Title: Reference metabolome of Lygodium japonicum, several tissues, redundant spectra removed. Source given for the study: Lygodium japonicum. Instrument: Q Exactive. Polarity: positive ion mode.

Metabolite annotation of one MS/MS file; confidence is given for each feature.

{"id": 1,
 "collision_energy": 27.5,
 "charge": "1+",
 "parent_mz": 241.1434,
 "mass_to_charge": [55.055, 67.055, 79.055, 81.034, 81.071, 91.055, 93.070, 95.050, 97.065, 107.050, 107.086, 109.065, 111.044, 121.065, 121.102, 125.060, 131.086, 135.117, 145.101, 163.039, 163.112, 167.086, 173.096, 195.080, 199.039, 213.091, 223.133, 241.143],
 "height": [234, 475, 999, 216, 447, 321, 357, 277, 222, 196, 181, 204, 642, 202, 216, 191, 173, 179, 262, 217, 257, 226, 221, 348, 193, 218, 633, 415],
 "assignment": ["C4H7+", "C5H7+", "C6H7+", "C5H5O+", "C6H9+", "C7H7+", "C7H9+", "C6H7O+", "C6H9O+", "C7H7O+", "C8H11+", "C7H9O+", "C6H7O2+", "C8H9O+", "C9H13+", "C7H9O2+", "C10H11+", "C10H15+", "C11H13+ (C2H8O4 lost)", "", "C11H15O+ (C2H6O3 lost)", "", "C12H13O+ (CH8O3 lost)", "", "", "", "C13H19O3+ (H2O lost)", "C13H21O4+ precursor"]}
ID: Composition C13H21O4+; not identified further.

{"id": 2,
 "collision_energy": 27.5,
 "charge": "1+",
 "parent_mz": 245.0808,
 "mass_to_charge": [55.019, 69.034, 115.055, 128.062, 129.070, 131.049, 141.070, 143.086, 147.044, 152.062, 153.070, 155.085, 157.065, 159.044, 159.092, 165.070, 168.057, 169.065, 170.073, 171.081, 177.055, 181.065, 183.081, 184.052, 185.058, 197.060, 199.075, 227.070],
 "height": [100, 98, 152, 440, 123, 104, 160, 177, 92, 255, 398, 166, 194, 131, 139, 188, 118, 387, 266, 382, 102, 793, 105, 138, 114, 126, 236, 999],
 "assignment": ["C3H3O+", "C4H5O+", "C9H7+", "C10H8+•", "C10H9+", "C9H7O+", "C11H9+", "C11H11+", "C9H7O2+ (C5H6O2 lost)", "C12H8+•", "C12H9+ (C2H4O4 lost)", "C12H11+ (C2H2O4 lost)", "C11H9O+ (C3H4O3 lost)", "C10H7O2+ (C4H6O2 lost)", "", "C13H9+ (CH4O4 lost)", "C12H8O+•", "C12H9O+ (C2H4O3 lost)", "C12H10O+•", "C12H11O+ (C2H2O3 lost)", "C10H9O3+ (C4H4O lost)", "C13H9O+ (CH2O2 + H2O lost)", "C13H11O+ (CH2O3 lost)", "C12H8O2+•", "", "C13H9O2+ (CH4O2 lost)", "C13H11O2+ (CH2O2 lost)", "C14H11O3+ (H2O lost)"]}
ID: C14H13O4+; most likely C14H12O4 as [M+H]+. No structure assigned.

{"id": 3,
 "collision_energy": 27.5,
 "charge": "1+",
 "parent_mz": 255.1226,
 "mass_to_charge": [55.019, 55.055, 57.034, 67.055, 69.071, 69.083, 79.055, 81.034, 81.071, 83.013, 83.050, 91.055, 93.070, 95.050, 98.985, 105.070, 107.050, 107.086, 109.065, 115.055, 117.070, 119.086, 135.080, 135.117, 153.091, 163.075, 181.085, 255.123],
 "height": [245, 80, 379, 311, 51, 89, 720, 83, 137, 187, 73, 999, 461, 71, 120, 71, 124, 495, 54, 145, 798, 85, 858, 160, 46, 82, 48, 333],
 "assignment": ["C3H3O+", "C4H7+", "C3H5O+", "C5H7+", "C5H9+", "", "C6H7+", "C5H5O+", "C6H9+", "C4H3O2+", "C5H7O+", "C7H7+", "C7H9+", "C6H7O+", "", "C8H9+", "C7H7O+", "C8H11+", "C7H9O+", "C9H7+", "C9H9+", "C9H11+", "C9H11O+", "C10H15+", "C9H13O2+", "C10H11O2+ (C3H8O3 lost)", "", "C13H19O5+ precursor"]}
ID: Composition C13H19O5+; not identified further.

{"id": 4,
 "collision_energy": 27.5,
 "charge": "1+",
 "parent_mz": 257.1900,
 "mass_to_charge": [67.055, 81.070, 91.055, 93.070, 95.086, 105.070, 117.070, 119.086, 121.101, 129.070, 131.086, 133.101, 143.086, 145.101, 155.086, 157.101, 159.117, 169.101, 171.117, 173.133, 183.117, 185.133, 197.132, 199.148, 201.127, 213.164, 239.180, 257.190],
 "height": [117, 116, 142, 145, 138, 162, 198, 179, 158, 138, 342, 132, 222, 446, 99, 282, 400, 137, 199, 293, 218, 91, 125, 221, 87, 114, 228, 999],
 "assignment": ["C5H7+", "C6H9+", "C7H7+", "C7H9+", "C7H11+", "C8H9+", "C9H9+", "C9H11+", "C9H13+", "C10H9+", "C10H11+", "C10H13+", "C11H11+", "C11H13+", "C12H11+", "C12H13+", "C12H15+ (C6H10O lost)", "C13H13+ (C5H12O lost)", "C13H15+ (C5H10O lost)", "C13H17+ (C5H8O lost)", "C14H15+ (C4H10O lost)", "C14H17+ (C4H8O lost)", "C15H17+ (C3H8O lost)", "C15H19+ (C3H6O lost)", "C14H17O+ (C4H8 lost)", "C16H21+ (C2H4O lost)", "C18H23+ (H2O lost)", "C18H25O+ precursor"]}
ID: Composition C18H25O+; not identified further.

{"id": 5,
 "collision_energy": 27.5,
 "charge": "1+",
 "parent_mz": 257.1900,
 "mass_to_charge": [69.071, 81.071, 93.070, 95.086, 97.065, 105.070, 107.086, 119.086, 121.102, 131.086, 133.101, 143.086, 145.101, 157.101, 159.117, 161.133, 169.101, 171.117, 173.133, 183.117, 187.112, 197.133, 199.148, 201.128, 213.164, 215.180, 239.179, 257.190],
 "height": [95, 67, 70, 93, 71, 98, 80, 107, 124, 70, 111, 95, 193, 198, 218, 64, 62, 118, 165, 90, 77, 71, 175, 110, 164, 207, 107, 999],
 "assignment": ["C5H9+", "C6H9+", "C7H9+", "C7H11+", "C6H9O+", "C8H9+", "C8H11+", "C9H11+", "C9H13+", "C10H11+", "C10H13+", "C11H11+", "C11H13+", "C12H13+", "C12H15+ (C6H10O lost)", "C12H17+ (C6H8O lost)", "C13H13+ (C5H12O lost)", "C13H15+ (C5H10O lost)", "C13H17+ (C5H8O lost)", "C14H15+ (C4H10O lost)", "C13H15O+ (C5H10 lost)", "C15H17+ (C3H8O lost)", "C15H19+ (C3H6O lost)", "C14H17O+ (C4H8 lost)", "C16H21+ (C2H4O lost)", "C16H23+ (C2H2O lost)", "C18H23+ (H2O lost)", "C18H25O+ precursor"]}
ID: Composition C18H25O+; not identified further.

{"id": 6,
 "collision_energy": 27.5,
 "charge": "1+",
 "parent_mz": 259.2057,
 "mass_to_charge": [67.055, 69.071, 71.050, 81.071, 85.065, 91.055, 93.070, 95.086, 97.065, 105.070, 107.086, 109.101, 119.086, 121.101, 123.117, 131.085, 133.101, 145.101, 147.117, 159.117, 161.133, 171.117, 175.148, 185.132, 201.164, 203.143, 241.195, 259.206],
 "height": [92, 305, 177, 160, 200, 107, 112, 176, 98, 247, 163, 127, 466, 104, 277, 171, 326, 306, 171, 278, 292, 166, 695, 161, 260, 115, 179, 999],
 "assignment": ["C5H7+", "C5H9+", "C4H7O+", "C6H9+", "C5H9O+", "C7H7+", "C7H9+", "C7H11+", "C6H9O+", "C8H9+", "C8H11+", "C8H13+", "C9H11+", "C9H13+", "C9H15+", "C10H11+", "C10H13+", "C11H13+", "C11H15+", "C12H15+", "C12H17+ (C6H10O lost)", "C13H15+ (C5H12O lost)", "C13H19+ (C5H8O lost)", "C14H17+ (C4H10O lost)", "C15H21+ (C3H6O lost)", "C14H19O+ (C4H8 lost)", "C18H25+ (H2O lost)", "C18H27O+ precursor"]}
ID: Composition C18H27O+; not identified further. Class: Prenol lipids.

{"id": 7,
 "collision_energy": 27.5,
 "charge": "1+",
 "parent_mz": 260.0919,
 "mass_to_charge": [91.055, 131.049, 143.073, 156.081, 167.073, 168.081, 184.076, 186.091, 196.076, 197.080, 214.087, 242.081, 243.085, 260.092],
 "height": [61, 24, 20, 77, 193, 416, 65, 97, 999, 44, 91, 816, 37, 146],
 "assignment": ["C7H7+", "", "", "C11H10N+", "C12H9N+•", "C12H10N+ (C2H4O4 lost)", "C12H10NO+ (C2H4O3 lost)", "C12H12NO+ (C2H2O3 lost)", "C13H10NO+ (CH2O2 + H2O lost)", "", "C13H12NO2+ (CH2O2 lost)", "C14H12NO3+ (H2O lost)", "", "C14H14NO4+ precursor"]}
ID: C14H14NO4+; most likely C14H13NO4 as [M+H]+. No structure assigned.

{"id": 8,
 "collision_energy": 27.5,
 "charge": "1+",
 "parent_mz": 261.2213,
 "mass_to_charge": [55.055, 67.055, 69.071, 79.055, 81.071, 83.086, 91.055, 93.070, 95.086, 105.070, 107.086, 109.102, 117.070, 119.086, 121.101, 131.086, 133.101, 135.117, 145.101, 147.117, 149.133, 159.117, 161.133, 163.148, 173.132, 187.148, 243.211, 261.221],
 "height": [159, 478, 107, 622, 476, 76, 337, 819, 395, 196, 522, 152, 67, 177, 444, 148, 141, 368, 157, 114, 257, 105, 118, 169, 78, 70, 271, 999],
 "assignment": ["C4H7+", "C5H7+", "C5H9+", "C6H7+", "C6H9+", "C6H11+", "C7H7+", "C7H9+", "C7H11+", "C8H9+", "C8H11+", "C8H13+", "C9H9+", "C9H11+", "C9H13+", "C10H11+", "C10H13+", "C10H15+", "C11H13+", "C11H15+", "C11H17+", "C12H15+", "C12H17+", "C12H19+ (C6H10O lost)", "C13H17+ (C5H12O lost)", "C14H19+ (C4H10O lost)", "C18H27+ (H2O lost)", "C18H29O+ precursor"]}
ID: Composition C18H29O+; not identified further.

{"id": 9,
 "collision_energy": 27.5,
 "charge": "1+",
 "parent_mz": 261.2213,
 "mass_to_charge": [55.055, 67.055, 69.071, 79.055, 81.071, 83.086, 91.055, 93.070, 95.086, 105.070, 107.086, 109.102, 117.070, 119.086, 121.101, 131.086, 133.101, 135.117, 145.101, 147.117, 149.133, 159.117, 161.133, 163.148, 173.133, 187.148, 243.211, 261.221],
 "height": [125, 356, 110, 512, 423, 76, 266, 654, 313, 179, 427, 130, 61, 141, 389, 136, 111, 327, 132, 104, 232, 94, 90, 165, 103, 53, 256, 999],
 "assignment": ["C4H7+", "C5H7+", "C5H9+", "C6H7+", "C6H9+", "C6H11+", "C7H7+", "C7H9+", "C7H11+", "C8H9+", "C8H11+", "C8H13+", "C9H9+", "C9H11+", "C9H13+", "C10H11+", "C10H13+", "C10H15+", "C11H13+", "C11H15+", "C11H17+", "C12H15+", "C12H17+", "C12H19+ (C6H10O lost)", "C13H17+ (C5H12O lost)", "C14H19+ (C4H10O lost)", "C18H27+ (H2O lost)", "C18H29O+ precursor"]}
ID: Composition C18H29O+; not identified further.

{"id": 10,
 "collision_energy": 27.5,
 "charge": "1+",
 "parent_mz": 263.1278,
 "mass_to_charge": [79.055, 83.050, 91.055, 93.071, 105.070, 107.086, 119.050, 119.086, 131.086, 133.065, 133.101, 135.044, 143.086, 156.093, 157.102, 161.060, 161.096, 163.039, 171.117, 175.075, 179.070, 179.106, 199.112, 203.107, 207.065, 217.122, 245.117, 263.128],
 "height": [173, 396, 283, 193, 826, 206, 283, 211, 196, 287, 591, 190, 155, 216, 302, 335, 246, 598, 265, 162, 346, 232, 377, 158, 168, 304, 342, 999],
 "assignment": ["C6H7+", "C5H7O+", "C7H7+", "C7H9+", "C8H9+", "C8H11+", "C8H7O+", "C9H11+", "C10H11+", "C9H9O+", "C10H13+", "C8H7O2+", "C11H11+", "C12H12+•", "C12H13+", "C10H9O2+", "C11H13O+", "C9H7O3+", "C13H15+ (C2H4O4 lost)", "C11H11O2+ (C4H8O2 lost)", "C10H11O3+ (C5H8O lost)", "C11H15O2+ (C4H4O2 lost)", "C14H15O+ (CH2O2 + H2O lost)", "C13H15O2+ (C2H4O2 lost)", "C11H11O4+ (C4H8 lost)", "C14H17O2+ (CH2O2 lost)", "C15H17O3+ (H2O lost)", "C15H19O4+ precursor"]}
ID: Composition C15H19O4+; not identified further.

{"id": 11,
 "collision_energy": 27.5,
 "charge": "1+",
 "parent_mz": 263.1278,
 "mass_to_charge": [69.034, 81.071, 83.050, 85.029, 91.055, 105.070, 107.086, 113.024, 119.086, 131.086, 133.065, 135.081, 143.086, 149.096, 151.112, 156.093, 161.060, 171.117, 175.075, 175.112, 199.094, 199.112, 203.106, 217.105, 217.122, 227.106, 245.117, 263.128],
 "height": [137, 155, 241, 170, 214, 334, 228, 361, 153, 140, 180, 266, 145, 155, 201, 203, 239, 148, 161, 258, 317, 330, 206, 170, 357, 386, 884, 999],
 "assignment": ["C4H5O+", "C6H9+", "C5H7O+", "C4H5O2+", "C7H7+", "C8H9+", "C8H11+", "C5H5O3+", "C9H11+", "C10H11+", "C9H9O+", "C9H11O+", "C11H11+", "C10H13O+", "C10H15O+", "C12H12+•", "C10H9O2+", "C13H15+ (C2H4O4 lost)", "C11H11O2+ (C4H8O2 lost)", "C12H15O+ (C3H4O3 lost)", "", "C14H15O+ (CH2O2 + H2O lost)", "C13H15O2+ (C2H4O2 lost)", "", "C14H17O2+ (CH2O2 lost)", "C15H15O2+ (2 H2O lost)", "C15H17O3+ (H2O lost)", "C15H19O4+ precursor"]}
ID: Composition C15H19O4+; not identified further.

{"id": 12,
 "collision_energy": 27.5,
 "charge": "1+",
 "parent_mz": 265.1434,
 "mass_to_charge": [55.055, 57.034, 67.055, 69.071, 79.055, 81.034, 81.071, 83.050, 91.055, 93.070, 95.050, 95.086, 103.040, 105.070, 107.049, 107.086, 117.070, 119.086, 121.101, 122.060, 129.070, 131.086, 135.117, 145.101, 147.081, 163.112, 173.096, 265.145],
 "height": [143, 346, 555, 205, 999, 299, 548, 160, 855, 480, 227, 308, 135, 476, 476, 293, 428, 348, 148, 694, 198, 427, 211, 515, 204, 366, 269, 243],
 "assignment": ["C4H7+", "C3H5O+", "C5H7+", "C5H9+", "C6H7+", "C5H5O+", "C6H9+", "C5H7O+", "C7H7+", "C7H9+", "C6H7O+", "C7H11+", "C4H7O3+", "C8H9+", "C7H7O+", "C8H11+", "C9H9+", "C9H11+", "C9H13+", "", "C10H9+", "C10H11+", "C10H15+", "C11H13+", "C10H11O+", "C11H15O+", "C12H13O+ (C3H8O3 lost)", "C15H21O4+ precursor"]}
ID: Composition C15H21O4+; not identified further.

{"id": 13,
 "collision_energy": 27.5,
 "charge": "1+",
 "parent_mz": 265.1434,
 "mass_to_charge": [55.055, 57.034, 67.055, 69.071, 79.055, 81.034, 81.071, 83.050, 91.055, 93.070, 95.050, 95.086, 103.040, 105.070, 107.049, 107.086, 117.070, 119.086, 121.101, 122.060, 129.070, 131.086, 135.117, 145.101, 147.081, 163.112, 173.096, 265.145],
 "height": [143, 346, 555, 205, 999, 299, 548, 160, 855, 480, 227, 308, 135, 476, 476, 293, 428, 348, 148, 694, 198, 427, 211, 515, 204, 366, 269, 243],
 "assignment": ["C4H7+", "C3H5O+", "C5H7+", "C5H9+", "C6H7+", "C5H5O+", "C6H9+", "C5H7O+", "C7H7+", "C7H9+", "C6H7O+", "C7H11+", "C4H7O3+", "C8H9+", "C7H7O+", "C8H11+", "C9H9+", "C9H11+", "C9H13+", "", "C10H9+", "C10H11+", "C10H15+", "C11H13+", "C10H11O+", "C11H15O+", "C12H13O+ (C3H8O3 lost)", "C15H21O4+ precursor"]}
ID: Composition C15H21O4+; not identified further.

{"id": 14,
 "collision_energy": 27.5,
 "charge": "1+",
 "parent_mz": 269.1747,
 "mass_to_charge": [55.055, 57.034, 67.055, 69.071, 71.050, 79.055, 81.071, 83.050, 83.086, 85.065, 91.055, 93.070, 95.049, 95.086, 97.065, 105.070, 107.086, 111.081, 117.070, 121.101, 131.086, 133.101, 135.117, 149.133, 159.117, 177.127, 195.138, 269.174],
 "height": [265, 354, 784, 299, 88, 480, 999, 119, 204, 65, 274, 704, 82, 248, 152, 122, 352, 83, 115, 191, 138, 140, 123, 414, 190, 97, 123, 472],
 "assignment": ["C4H7+", "C3H5O+", "C5H7+", "C5H9+", "C4H7O+", "C6H7+", "C6H9+", "C5H7O+", "C6H11+", "C5H9O+", "C7H7+", "C7H9+", "C6H7O+", "C7H11+", "C6H9O+", "C8H9+", "C8H11+", "C7H11O+", "C9H9+", "C9H13+", "C10H11+", "C10H13+", "C10H15+", "C11H17+", "C12H15+", "C12H17O+ (C3H8O3 lost)", "C12H19O2+ (C3H6O2 lost)", "C15H25O4+ precursor"]}
ID: Composition C15H25O4+; not identified further.

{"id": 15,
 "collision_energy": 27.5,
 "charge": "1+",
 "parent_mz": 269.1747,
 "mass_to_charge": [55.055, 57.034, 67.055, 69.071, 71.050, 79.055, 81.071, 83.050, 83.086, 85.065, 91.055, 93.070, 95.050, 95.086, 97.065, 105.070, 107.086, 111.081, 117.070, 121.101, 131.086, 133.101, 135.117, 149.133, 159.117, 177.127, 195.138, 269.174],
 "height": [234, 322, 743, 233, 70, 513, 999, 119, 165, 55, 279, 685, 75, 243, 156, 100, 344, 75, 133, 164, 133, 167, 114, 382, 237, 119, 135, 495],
 "assignment": ["C4H7+", "C3H5O+", "C5H7+", "C5H9+", "C4H7O+", "C6H7+", "C6H9+", "C5H7O+", "C6H11+", "C5H9O+", "C7H7+", "C7H9+", "C6H7O+", "C7H11+", "C6H9O+", "C8H9+", "C8H11+", "C7H11O+", "C9H9+", "C9H13+", "C10H11+", "C10H13+", "C10H15+", "C11H17+", "C12H15+", "C12H17O+ (C3H8O3 lost)", "C12H19O2+ (C3H6O2 lost)", "C15H25O4+ precursor"]}
ID: Composition C15H25O4+; not identified further.

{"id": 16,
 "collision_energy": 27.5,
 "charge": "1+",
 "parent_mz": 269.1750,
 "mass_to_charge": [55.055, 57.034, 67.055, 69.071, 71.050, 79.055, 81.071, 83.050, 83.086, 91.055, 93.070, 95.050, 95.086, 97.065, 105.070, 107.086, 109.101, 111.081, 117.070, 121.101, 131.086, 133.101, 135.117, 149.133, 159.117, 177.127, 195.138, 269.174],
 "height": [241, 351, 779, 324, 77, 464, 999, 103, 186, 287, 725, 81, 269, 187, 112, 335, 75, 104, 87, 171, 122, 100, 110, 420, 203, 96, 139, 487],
 "assignment": ["C4H7+", "C3H5O+", "C5H7+", "C5H9+", "C4H7O+", "C6H7+", "C6H9+", "C5H7O+", "C6H11+", "C7H7+", "C7H9+", "C6H7O+", "C7H11+", "C6H9O+", "C8H9+", "C8H11+", "C8H13+", "C7H11O+", "C9H9+", "C9H13+", "C10H11+", "C10H13+", "C10H15+", "C11H17+", "C12H15+", "C12H17O+ (C3H8O3 lost)", "C12H19O2+ (C3H6O2 lost)", "C15H25O4+ precursor"]}
ID: Composition C15H25O4+; not identified further.

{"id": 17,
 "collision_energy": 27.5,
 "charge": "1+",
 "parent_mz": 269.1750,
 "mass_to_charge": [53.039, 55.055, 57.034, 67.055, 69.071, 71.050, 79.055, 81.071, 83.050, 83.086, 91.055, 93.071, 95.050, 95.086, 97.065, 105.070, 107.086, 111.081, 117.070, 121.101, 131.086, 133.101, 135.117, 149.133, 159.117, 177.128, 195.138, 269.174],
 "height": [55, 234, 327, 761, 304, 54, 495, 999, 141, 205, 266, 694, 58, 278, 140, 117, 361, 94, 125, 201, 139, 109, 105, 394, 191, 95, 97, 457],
 "assignment": ["C4H5+", "C4H7+", "C3H5O+", "C5H7+", "C5H9+", "C4H7O+", "C6H7+", "C6H9+", "C5H7O+", "C6H11+", "C7H7+", "C7H9+", "C6H7O+", "C7H11+", "C6H9O+", "C8H9+", "C8H11+", "C7H11O+", "C9H9+", "C9H13+", "C10H11+", "C10H13+", "C10H15+", "C11H17+", "C12H15+", "C12H17O+ (C3H8O3 lost)", "C12H19O2+ (C3H6O2 lost)", "C15H25O4+ precursor"]}
ID: Composition C15H25O4+; not identified further.

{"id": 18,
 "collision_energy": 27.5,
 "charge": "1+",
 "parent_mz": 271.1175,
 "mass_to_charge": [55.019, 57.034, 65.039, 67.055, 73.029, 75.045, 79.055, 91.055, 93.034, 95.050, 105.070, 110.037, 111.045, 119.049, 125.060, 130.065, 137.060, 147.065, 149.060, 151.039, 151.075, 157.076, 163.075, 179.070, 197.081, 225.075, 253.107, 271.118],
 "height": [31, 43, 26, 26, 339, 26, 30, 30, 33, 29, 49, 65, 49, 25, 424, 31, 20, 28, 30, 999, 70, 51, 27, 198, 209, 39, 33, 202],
 "assignment": ["", "C3H5O+", "", "", "C3H5O2+", "", "", "", "", "", "C8H9+", "", "C6H7O2+", "", "C7H9O2+", "", "", "", "", "C8H7O3+", "C9H11O2+", "", "", "C10H11O3+ (C3H8O3 lost)", "C10H13O4+ (C3H6O2 lost)", "", "", "C13H19O6+ precursor"]}
ID: C13H19O6+; most likely C13H18O6 as [M+H]+. No structure assigned. Class: Organooxygen compounds.
Chance of each structure for C13H18O6 [M+H]+: 0.18 COc1cc(C(=O)CCOCC(O)CO)ccc1O (in silico); 0.82 other

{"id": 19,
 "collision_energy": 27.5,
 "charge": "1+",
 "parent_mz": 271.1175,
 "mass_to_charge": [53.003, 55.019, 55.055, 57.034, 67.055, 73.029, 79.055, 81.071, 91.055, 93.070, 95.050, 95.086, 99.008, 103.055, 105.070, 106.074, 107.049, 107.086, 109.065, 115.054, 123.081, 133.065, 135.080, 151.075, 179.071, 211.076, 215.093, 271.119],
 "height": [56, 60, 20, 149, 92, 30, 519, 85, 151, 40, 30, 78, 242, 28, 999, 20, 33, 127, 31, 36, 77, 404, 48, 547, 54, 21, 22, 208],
 "assignment": ["C3HO+", "C3H3O+", "", "C3H5O+", "C5H7+", "", "C6H7+", "C6H9+", "C7H7+", "C7H9+", "", "C7H11+", "C4H3O3+", "", "C8H9+", "", "", "C8H11+", "", "", "C8H11O+", "C9H9O+", "C9H11O+", "C9H11O2+", "C10H11O3+ (C3H8O3 lost)", "", "", "C13H19O6+ precursor"]}
ID: C13H19O6+; most likely C13H18O6 as [M+H]+. No structure assigned.

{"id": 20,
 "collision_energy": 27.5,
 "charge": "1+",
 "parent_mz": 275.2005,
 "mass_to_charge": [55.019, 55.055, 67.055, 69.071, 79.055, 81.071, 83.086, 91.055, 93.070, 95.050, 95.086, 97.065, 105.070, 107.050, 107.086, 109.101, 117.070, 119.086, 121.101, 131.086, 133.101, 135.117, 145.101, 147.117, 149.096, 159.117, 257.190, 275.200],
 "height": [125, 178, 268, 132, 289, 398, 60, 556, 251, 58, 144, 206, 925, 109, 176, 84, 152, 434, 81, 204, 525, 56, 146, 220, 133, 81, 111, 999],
 "assignment": ["C3H3O+", "C4H7+", "C5H7+", "C5H9+", "C6H7+", "C6H9+", "C6H11+", "C7H7+", "C7H9+", "C6H7O+", "C7H11+", "C6H9O+", "C8H9+", "C7H7O+", "C8H11+", "C8H13+", "C9H9+", "C9H11+", "C9H13+", "C10H11+", "C10H13+", "C10H15+", "C11H13+", "C11H15+", "C10H13O+", "C12H15+", "C18H25O+ (H2O lost)", "C18H27O2+ precursor"]}
ID: Composition C18H27O2+; not identified further. Class: Fatty Acyls.

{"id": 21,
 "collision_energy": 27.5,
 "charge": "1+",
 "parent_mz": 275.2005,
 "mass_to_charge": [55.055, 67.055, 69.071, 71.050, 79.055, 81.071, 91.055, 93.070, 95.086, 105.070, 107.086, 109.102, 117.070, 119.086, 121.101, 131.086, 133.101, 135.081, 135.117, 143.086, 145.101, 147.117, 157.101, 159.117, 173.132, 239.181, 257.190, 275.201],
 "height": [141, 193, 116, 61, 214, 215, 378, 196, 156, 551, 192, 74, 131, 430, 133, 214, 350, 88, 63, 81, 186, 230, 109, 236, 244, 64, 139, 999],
 "assignment": ["C4H7+", "C5H7+", "C5H9+", "C4H7O+", "C6H7+", "C6H9+", "C7H7+", "C7H9+", "C7H11+", "C8H9+", "C8H11+", "C8H13+", "C9H9+", "C9H11+", "C9H13+", "C10H11+", "C10H13+", "C9H11O+", "C10H15+", "C11H11+", "C11H13+", "C11H15+", "C12H13+", "C12H15+", "C13H17+", "C18H23+ (2 H2O lost)", "C18H25O+ (H2O lost)", "C18H27O2+ precursor"]}
ID: Composition C18H27O2+; not identified further. Class: Fatty Acyls.

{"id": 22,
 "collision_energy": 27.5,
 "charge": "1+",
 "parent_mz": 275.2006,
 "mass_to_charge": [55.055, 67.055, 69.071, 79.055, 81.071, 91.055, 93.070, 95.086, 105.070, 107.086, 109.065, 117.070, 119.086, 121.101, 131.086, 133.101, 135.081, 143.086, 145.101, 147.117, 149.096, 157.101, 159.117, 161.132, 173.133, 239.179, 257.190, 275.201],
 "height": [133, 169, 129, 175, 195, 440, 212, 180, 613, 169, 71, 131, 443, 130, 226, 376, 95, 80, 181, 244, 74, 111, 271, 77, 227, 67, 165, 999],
 "assignment": ["C4H7+", "C5H7+", "C5H9+", "C6H7+", "C6H9+", "C7H7+", "C7H9+", "C7H11+", "C8H9+", "C8H11+", "C7H9O+", "C9H9+", "C9H11+", "C9H13+", "C10H11+", "C10H13+", "C9H11O+", "C11H11+", "C11H13+", "C11H15+", "C10H13O+", "C12H13+", "C12H15+", "C12H17+", "C13H17+", "", "C18H25O+ (H2O lost)", "C18H27O2+ precursor"]}
ID: Composition C18H27O2+; not identified further. Class: Fatty Acyls.
